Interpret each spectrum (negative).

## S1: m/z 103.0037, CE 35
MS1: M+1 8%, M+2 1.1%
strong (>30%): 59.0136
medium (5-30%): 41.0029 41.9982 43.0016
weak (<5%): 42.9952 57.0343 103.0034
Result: C3H3O4-; most likely C3H4O4 as [M-H]-. No structure assigned. Retention time: 550 s.
Peak assignments: m/z 103.0034 C3H3O4- precursor; m/z 59.0136 C2H3O2- loss of CO2; m/z 41.0029 C2HO- loss of CH2O3
Possible structures for C3H4O4 [M-H]- (probability): Hydroxypyruvate, O=C(O)C(=O)CO 28%; not listed 72%

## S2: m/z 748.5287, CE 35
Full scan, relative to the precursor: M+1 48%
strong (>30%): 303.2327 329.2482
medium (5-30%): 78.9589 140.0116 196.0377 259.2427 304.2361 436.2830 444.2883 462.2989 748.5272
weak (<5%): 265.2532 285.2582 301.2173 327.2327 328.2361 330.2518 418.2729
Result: C43H75NO7P-; most likely C43H76NO7P as [M-H]-. No structure assigned. Retention time: 320 s.
Peak assignments: m/z 748.5272 C43H75NO7P- precursor; m/z 462.2989 C23H45NO6P-; m/z 444.2883 C23H43NO5P-; m/z 436.2830 C21H43NO6P-; m/z 329.2482 C22H33O2-; m/z 303.2327 C20H31O2-; m/z 259.2427 C19H31-; m/z 196.0377 C5H11NO5P-; m/z 140.0116 C2H7NO4P-; m/z 78.9589 O3P-

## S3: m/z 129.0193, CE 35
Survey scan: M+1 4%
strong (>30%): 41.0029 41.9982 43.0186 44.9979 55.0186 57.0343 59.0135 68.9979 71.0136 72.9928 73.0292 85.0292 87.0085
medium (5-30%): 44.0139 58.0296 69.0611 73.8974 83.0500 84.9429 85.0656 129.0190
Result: Composition C5H5O4-; not identified further. Retention time: 428 s.
Peak assignments: m/z 129.0190 C5H5O4- precursor; m/z 87.0085 C3H3O3- loss of C2H2O; m/z 85.0292 C4H5O2- loss of CO2; m/z 73.0292 C3H5O2- loss of C2O2; m/z 72.9928 C2HO3- loss of C3H4O; m/z 71.0136 C3H3O2- loss of C2H2O2; m/z 68.9979 C3HO2- loss of C2H4O2; m/z 59.0135 C2H3O2- loss of C3H2O2; m/z 57.0343 C3H5O- loss of C2O3; m/z 55.0186 C3H3O- loss of C2H2O3; m/z 44.9979 CHO2- loss of C4H4O2; m/z 43.0186 C2H3O- loss of C3H2O3; m/z 41.0029 C2HO- loss of C3H4O3

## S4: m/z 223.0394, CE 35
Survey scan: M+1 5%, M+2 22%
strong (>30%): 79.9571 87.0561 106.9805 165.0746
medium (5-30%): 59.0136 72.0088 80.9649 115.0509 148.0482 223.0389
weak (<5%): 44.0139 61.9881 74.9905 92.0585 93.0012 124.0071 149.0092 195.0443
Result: C6H11N2O5S-; most likely C6H12N2O5S as [M-H]-. No structure assigned. Likely class: Carboxylic acids and derivatives. Retention time: 578 s.
Peak assignments: m/z 223.0389 C6H11N2O5S- precursor; m/z 115.0509 C4H7N2O2-; m/z 106.9805 C2H3O3S-; m/z 87.0561 C3H7N2O-; m/z 80.9649 HO3S-; m/z 72.0088 C2H2NO2-; m/z 59.0136 C2H3O2-

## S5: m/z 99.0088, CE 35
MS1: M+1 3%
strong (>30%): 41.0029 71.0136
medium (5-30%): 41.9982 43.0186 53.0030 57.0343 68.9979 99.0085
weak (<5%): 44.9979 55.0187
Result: Composition C4H3O3-; not identified further. Retention time: 421 s.
Peak assignments: m/z 99.0085 C4H3O3- precursor; m/z 71.0136 C3H3O2- loss of CO; m/z 68.9979 C3HO2- loss of CH2O; m/z 53.0030 C3HO- loss of CH2O2; m/z 43.0186 C2H3O- loss of C2O2; m/z 41.0029 C2HO- loss of C2H2O2

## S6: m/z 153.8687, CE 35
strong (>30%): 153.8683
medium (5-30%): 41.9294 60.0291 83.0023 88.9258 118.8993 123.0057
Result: No annotation. Retention time: 519 s.

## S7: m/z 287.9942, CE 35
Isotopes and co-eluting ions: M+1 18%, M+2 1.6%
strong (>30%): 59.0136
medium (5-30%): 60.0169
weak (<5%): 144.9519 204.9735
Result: No confident match or formula. Retention time: 370 s.

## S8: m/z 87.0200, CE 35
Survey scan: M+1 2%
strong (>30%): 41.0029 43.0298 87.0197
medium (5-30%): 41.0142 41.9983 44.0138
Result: Composition C2H3N2O2-; not identified further. Retention time: 600 s.
Peak assignments: m/z 87.0197 C2H3N2O2- precursor; m/z 44.0138 CH2NO- loss of HNCO; m/z 41.9983 CNO- loss of CH3NO

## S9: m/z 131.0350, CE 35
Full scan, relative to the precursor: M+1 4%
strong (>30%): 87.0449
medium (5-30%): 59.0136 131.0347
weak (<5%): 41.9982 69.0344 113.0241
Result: Composition C5H7O4-; not identified further. Retention time: 550 s.
Peak assignments: m/z 131.0347 C5H7O4- precursor; m/z 113.0241 C5H5O3- loss of H2O; m/z 87.0449 C4H7O2- loss of CO2; m/z 59.0136 C2H3O2- loss of C3H4O2

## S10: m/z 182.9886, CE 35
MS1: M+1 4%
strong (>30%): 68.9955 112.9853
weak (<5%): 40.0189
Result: Not annotated. Retention time: 362 s.

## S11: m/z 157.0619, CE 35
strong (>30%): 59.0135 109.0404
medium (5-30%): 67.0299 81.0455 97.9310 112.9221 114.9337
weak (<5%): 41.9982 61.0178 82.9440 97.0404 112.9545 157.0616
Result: C6H9N2O3-; most likely C6H10N2O3 as [M-H]-. No structure assigned. Retention time: 420 s.
Peak assignments: m/z 157.0616 C6H9N2O3- precursor; m/z 109.0404 C5H5N2O- loss of CH4O2; m/z 81.0455 C4H5N2- loss of C2H4O3; m/z 67.0299 C3H3N2- loss of C3H6O3; m/z 59.0135 C2H3O2- loss of C4H6N2O
Possible structures for C6H10N2O3 [M-H]- (probability): 1-(1H-imidazol-4-yl)propane-1,2,3-triol, OCC(O)C(O)c1c[nH]cn1 48%; 1-(1H-pyrazol-4-yl)propane-1,2,3-triol, OCC(O)C(O)c1cn[nH]c1 4%; not listed 48%

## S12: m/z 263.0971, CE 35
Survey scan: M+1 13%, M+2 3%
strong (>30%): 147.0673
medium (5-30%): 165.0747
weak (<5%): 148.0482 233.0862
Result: Level 4: C12H16N4OS | [M-H]-. Retention time: 591 s.
Peak assignments: m/z 165.0747 C10H13S- loss of C2H2N4O; m/z 147.0673 C7H7N4-

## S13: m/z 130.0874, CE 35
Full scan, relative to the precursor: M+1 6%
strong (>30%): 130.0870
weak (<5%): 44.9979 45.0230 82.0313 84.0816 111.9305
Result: Composition C6H12NO2-; not identified further. Retention time: 582 s.
Peak assignments: m/z 130.0870 C6H12NO2- precursor; m/z 84.0816 C5H10N- loss of CH2O2; m/z 44.9979 CHO2- loss of C5H11N

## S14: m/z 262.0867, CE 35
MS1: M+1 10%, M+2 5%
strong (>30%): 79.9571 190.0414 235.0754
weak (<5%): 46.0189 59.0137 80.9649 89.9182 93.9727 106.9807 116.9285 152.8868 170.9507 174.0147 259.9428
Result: C9H16N3O4S-; most likely C9H17N3O4S as [M-H]-. No structure assigned. Retention time: 376 s.
Peak assignments: m/z 235.0754 C8H15N2O4S- loss of HCN; m/z 80.9649 HO3S-

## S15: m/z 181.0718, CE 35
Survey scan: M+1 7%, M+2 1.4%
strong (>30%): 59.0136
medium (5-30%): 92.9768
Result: C6H13O6-; most likely C6H14O6 as [M-H]-. No structure assigned. Retention time: 300 s.
Peak assignments: m/z 59.0136 C2H3O2-
Possible structures (probability): Mannitol, OCC(O)C(O)C(O)C(O)CO as [M-H]- 14%; 3-methylperoxypropane-1,2-diol, COOCC(O)CO as [M+CH3COO]- 5%; not listed 81%

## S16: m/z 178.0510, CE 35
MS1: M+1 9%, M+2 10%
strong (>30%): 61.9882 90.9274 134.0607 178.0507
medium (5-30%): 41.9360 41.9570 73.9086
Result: Composition C9H8NO3-; not identified further. Retention time: 510 s.
Peak assignments: m/z 178.0507 C9H8NO3- precursor; m/z 134.0607 C8H8NO- loss of CO2

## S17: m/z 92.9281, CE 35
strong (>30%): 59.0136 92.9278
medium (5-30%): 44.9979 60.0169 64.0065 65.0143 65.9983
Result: Unknown. Retention time: 583 s.

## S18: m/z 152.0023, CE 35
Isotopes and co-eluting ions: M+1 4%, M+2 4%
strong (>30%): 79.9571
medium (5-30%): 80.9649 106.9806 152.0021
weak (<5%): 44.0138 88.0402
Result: C3H6NO4S-; most likely C3H7NO4S as [M-H]-. No structure assigned. Retention time: 514 s.
Peak assignments: m/z 152.0021 C3H6NO4S- precursor; m/z 106.9806 C2H3O3S- loss of CH3NO; m/z 80.9649 HO3S- loss of C3H5NO
Possible structures for C3H7NO4S [M-H]- (probability): 2-formamidoethanesulfonic acid, O=CNCCS(=O)(=O)O (in silico) 19%; not listed 81%

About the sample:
Sample origin: Homo sapiens
Acquired on: Thermo Orbitrap Fusion Lumos Tribrid
Preparation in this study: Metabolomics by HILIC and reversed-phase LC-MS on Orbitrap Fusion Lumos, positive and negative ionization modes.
This injection: treatment: rapamycin (mTOR inhibitor); health: leukemia, short-term responder to CD19 CAR T therapy; material: CAR-T cells; method: HILIC negative mode
Study: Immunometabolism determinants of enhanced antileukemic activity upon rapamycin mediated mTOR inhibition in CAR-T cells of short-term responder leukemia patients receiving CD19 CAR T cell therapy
